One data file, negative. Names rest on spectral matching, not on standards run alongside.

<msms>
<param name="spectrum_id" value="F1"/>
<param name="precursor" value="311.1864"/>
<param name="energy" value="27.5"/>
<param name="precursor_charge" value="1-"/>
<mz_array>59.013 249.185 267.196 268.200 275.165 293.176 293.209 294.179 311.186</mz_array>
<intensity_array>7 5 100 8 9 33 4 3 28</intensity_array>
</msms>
C17H27O5-; most likely C17H28O5 as [M-H]-. No structure assigned.
Structure candidates for C17H28O5 [M-H]-, most likely first: 35% 11-(2-hydroxy-3,4-dimethyl-5-oxofuran-2-yl)undecanoic acid, CC1=C(C)C(O)(CCCCCCCCCCC(=O)O)OC1=O | 65% other
Fragment ions: 249.185 C16H25O2- loss of CH2O3 | 267.196 C16H27O3- loss of CO2 | 275.165 C17H23O3- loss of 2 H2O | 293.176 C17H25O4- loss of H2O | 311.186 precursor

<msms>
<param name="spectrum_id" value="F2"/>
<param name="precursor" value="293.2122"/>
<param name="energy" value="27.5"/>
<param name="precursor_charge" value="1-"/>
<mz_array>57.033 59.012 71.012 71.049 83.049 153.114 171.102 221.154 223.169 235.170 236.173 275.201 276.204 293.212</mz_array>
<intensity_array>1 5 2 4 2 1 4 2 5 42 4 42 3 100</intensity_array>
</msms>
Ion formula C18H29O3-; adduct and structure open. Likely class: Fatty Acyls.
Fragment ions: 171.102 C9H15O3- | 221.154 C14H21O2- loss of C4H8O | 235.170 C15H23O2- loss of C3H6O | 275.201 C18H27O2- loss of H2O | 293.212 precursor

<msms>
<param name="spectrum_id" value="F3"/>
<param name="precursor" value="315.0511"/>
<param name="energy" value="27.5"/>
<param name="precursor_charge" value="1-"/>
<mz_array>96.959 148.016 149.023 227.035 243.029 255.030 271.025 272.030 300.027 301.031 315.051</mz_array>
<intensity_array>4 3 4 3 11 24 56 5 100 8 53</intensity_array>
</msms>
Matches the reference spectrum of 3-O-methylquercetin. Formula C16H12O7, ion [M-H]-, structure c1cc(-c2oc3cc(O)cc(O)c3c(=O)c2OC)cc(O)c1O. (Phenylpropanoids and polyketides / Flavonoids). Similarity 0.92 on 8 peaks.
Fragment ions: 227.035 C13H7O4- loss of C3H4O3 | 243.029 C13H7O5- loss of C3H4O2 | 300.027 C15H8O7-• | 315.051 precursor

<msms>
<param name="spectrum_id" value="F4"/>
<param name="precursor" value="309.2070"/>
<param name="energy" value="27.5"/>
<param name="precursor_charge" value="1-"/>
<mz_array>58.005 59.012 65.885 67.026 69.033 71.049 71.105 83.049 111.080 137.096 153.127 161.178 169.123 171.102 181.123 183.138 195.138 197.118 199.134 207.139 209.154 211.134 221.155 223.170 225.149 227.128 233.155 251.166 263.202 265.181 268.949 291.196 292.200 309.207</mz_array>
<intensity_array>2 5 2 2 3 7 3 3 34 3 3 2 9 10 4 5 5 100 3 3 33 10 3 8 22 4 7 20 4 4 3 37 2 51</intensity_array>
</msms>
Ion formula C18H29O4-; adduct and structure open.
Fragment ions: 169.123 C10H17O2- | 181.123 C11H17O2- | 183.138 C11H19O2- | 197.118 C11H17O3- | 209.154 C13H21O2- | 211.134 C12H19O3- loss of C6H10O | 223.170 C14H23O2- loss of C4H6O2 | 225.149 C13H21O3- loss of C5H8O | 227.128 C12H19O4- loss of C6H10 | 233.155 C15H21O2- loss of C3H8O2 | 251.166 C15H23O3- loss of C3H6O | 263.202 C17H27O2- loss of CH2O2 | 265.181 C16H25O3- loss of C2H4O | 291.196 C18H27O3- loss of H2O | 309.207 precursor

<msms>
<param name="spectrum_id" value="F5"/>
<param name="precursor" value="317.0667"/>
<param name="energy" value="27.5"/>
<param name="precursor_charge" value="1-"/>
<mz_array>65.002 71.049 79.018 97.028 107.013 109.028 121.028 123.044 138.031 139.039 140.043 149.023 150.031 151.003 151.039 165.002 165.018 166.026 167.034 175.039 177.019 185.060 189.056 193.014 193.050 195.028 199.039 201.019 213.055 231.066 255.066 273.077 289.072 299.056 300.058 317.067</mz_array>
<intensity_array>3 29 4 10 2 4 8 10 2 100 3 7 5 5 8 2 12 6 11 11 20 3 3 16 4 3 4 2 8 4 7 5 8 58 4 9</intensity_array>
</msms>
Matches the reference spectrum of 2-(3,4-dihydroxyphenyl)-3,5,7-trihydroxy-6-methyl-2,3-dihydrochromen-4-one. Formula C16H14O7, ion [M-H]-, structure O1c2cc(O)c(C)c(O)c2C(=O)C(O)C1c1ccc(O)c(O)c1. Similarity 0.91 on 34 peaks.
Fragment ions: 149.023 C8H5O3- | 151.039 C8H7O3- | 165.018 C8H5O4- | 175.039 C10H7O3- | 177.019 C9H5O4- | 189.056 C11H9O3- | 193.014 C9H5O5- | 193.050 C10H9O4- | 199.039 C12H7O3- | 213.055 C13H9O3- | 231.066 C13H11O4- loss of C3H2O3 | 255.066 C15H11O4- loss of CH2O3 | 273.077 C15H13O5- loss of CO2 | 289.072 C15H13O6- loss of CO | 299.056 C16H11O6- loss of H2O | 317.067 precursor

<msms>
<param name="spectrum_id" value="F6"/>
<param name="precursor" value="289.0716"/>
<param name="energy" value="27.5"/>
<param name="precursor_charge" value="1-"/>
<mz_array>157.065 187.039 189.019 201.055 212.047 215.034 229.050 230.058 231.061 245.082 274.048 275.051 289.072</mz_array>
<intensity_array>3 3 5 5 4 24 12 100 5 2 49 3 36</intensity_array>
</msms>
Ion formula C15H13O6-; adduct and structure open.
Fragment ions: 201.055 C12H9O3- loss of C3H4O3 | 215.034 C12H7O4- loss of C3H6O2 | 229.050 C13H9O4- loss of C2H4O2 | 230.058 C13H10O4-• | 274.048 C14H10O6-• | 289.072 precursor

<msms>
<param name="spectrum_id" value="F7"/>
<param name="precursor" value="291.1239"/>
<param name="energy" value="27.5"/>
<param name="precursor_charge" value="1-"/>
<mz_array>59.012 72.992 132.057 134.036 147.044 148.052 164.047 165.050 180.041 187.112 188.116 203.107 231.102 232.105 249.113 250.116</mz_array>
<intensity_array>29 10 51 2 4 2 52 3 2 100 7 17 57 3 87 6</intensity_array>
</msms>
Ion formula C16H19O5-; adduct and structure open.
Fragment ions: 187.112 C13H15O- | 203.107 C13H15O2- loss of C3H4O3 | 231.102 C14H15O3- loss of C2H4O2 | 249.113 C14H17O4- loss of C2H2O

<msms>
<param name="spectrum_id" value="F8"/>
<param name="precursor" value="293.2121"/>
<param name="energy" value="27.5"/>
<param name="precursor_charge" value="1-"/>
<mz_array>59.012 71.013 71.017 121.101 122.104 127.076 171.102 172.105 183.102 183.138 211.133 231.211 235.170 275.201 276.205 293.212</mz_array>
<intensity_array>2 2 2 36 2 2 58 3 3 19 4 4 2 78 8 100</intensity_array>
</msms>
Lipid FA 18:3;O (C18H30O3, [M-H]-), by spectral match. Class: fatty acid. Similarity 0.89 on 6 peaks.
Fragment ions: 171.102 C9H15O3- | 231.211 C17H27- loss of CH2O3 | 275.201 C18H27O2- loss of H2O | 293.212 precursor

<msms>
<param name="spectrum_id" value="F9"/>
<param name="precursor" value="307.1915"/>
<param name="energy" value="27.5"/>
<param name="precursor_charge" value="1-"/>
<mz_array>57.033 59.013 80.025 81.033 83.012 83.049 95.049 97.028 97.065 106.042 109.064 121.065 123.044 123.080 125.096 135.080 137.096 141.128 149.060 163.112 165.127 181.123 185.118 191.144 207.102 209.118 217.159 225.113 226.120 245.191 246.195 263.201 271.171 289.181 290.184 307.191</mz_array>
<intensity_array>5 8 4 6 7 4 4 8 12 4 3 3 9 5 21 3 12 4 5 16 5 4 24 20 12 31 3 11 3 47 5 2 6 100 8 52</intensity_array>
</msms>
Ion formula C18H27O4-; adduct and structure open.
Fragment ions: 141.128 C9H17O- | 163.112 C11H15O- | 181.123 C11H17O2- | 185.118 C10H17O3- | 191.144 C13H19O- | 207.102 C12H15O3- | 209.118 C12H17O3- loss of C6H10O | 225.113 C12H17O4- loss of C6H10 | 245.191 C17H25O- loss of CH2O3 | 271.171 C18H23O2- loss of 2 H2O | 289.181 C18H25O3- loss of H2O | 307.191 precursor

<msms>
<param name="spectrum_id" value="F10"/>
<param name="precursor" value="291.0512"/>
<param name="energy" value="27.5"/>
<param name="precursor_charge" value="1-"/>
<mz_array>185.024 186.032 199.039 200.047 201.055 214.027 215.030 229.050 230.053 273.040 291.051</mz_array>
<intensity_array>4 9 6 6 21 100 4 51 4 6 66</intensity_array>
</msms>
Ion formula C14H11O7-; adduct and structure open.
Structure candidates for C14H12O7 [M-H]-, most likely first: 19% O=C(O)CC(O)CC1=CC(=O)c2c(ccc(O)c2O)C1=O | 13% O=C(O)CC(O)CC1=C(O)c2cccc(O)c2C(=O)C1=O | 11% O=C(O)CC(O)Cc1cccc2c1C(=O)C(O)=C(O)C2=O | 57% other
Fragment ions: 201.055 C12H9O3- loss of C2H2O4 | 229.050 C13H9O4- loss of CH2O3 | 273.040 C14H9O6- loss of H2O | 291.051 precursor

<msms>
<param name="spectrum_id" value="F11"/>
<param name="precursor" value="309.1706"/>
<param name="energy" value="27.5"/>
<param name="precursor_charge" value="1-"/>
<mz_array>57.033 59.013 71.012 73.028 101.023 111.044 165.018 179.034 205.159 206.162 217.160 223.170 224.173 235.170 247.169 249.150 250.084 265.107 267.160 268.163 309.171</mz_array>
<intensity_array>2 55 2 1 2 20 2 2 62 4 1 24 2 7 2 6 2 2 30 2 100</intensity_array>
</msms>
C17H25O5-; most likely C17H26O5 as [M-H]-. No structure assigned. Likely class: Prenol lipids.
Fragment ions: 179.034 C9H7O4- | 205.159 C14H21O- | 223.170 C14H23O2- loss of C3H2O3 | 235.170 C15H23O2- loss of C2H2O3 | 249.150 C15H21O3- loss of C2H4O2 | 267.160 C15H23O4- loss of C2H2O | 309.171 precursor

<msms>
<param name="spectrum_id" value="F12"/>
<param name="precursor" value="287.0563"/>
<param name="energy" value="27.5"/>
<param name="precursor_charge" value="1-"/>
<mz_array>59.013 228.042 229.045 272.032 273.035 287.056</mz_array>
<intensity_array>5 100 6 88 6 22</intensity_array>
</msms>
Ion formula C15H11O6-; adduct and structure open.
Fragment ions: 228.042 C13H8O4-• | 272.032 C14H8O6-• | 287.056 precursor

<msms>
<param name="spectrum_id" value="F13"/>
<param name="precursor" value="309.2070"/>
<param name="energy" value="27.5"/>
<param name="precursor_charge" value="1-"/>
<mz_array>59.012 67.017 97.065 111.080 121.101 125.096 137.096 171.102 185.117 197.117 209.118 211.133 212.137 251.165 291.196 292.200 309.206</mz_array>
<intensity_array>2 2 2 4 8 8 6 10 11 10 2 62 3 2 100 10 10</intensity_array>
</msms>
Ion formula C18H29O4-; adduct and structure open. Likely class: Fatty Acyls.
Fragment ions: 137.096 C9H13O- | 171.102 C9H15O3- | 211.133 C12H19O3- loss of C6H10O | 291.196 C18H27O3- loss of H2O | 309.206 precursor

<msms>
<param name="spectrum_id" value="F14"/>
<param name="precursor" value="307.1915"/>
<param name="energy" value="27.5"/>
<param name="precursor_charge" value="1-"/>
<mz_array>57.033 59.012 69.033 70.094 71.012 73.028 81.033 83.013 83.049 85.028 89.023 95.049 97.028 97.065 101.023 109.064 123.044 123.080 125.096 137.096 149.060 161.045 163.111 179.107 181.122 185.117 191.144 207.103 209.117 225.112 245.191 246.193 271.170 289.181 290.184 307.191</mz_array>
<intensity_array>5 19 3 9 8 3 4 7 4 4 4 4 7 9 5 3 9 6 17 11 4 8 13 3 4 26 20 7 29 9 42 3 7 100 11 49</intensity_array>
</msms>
Ion formula C18H27O4-; adduct and structure open.
Fragment ions: 101.023 C4H5O3- | 137.096 C9H13O- | 185.117 C10H17O3- | 191.144 C13H19O- | 207.103 C12H15O3- | 209.117 C12H17O3- loss of C6H10O | 225.112 C12H17O4- loss of C6H10 | 245.191 C17H25O- loss of CH2O3 | 271.170 C18H23O2- loss of 2 H2O | 289.181 C18H25O3- loss of H2O | 307.191 precursor

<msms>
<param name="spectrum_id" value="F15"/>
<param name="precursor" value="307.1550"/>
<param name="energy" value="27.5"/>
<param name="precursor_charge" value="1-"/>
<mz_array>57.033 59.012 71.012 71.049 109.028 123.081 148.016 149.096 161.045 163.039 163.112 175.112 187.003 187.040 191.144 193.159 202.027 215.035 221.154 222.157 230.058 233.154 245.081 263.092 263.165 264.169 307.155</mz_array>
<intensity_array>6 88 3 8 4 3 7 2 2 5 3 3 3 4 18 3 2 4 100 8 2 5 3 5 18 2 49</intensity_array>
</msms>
Ion formula C17H23O5-; adduct and structure open.
Fragment ions: 191.144 C13H19O- | 221.154 C14H21O2- loss of C3H2O3 | 233.154 C15H21O2- loss of C2H2O3 | 263.092 C14H15O5- loss of C3H8 | 263.165 C16H23O3- loss of CO2 | 307.155 precursor

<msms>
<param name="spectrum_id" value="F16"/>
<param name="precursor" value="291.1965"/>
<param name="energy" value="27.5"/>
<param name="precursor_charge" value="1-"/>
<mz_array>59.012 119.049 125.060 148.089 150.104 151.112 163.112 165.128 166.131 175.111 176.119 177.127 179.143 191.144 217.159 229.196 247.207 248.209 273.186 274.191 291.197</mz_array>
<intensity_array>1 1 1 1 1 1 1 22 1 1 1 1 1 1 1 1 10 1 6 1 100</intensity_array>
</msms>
Ion formula C18H27O3-; adduct and structure open. Likely class: Fatty Acyls.
Fragment ions: 163.112 C11H15O- | 165.128 C11H17O- | 247.207 C17H27O- loss of CO2 | 273.186 C18H25O2- loss of H2O | 291.197 precursor

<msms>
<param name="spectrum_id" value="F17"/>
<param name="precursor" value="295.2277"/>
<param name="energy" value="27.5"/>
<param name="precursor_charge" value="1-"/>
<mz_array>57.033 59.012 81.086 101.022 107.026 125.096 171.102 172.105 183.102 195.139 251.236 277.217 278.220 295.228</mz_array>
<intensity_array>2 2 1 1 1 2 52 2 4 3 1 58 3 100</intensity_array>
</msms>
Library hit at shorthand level: FA 18:2;O | C18H32O3 | [M-H]-. The places of the oxygens and of any double bond are not determined. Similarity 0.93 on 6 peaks.
Fragment ions: 171.102 C9H15O3- | 277.217 C18H29O2- loss of H2O | 295.228 precursor

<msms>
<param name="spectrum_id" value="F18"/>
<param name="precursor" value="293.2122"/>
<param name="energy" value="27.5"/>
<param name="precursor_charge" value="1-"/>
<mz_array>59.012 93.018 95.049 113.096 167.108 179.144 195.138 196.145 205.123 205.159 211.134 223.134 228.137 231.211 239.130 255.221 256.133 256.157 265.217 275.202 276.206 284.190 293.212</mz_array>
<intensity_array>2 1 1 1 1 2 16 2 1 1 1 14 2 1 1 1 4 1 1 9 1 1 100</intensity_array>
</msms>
Ion formula C18H29O3-; adduct and structure open. Likely class: Fatty Acyls.
Fragment ions: 167.108 C10H15O2- | 179.144 C12H19O- | 195.138 C12H19O2- loss of C6H10O | 205.123 C13H17O2- loss of C5H12O | 205.159 C14H21O- loss of C4H8O2 | 211.134 C12H19O3- loss of C6H10 | 223.134 C13H19O3- loss of C5H10 | 231.211 C17H27- loss of CH2O3 | 265.217 C17H29O2- loss of CO | 275.202 C18H27O2- loss of H2O | 293.212 precursor

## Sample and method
Source given for the study: Cyperus rotundus
Instrument: Q Exactive
Study: Reference metabolome of Cyperus rotundus, several tissues, redundant spectra removed
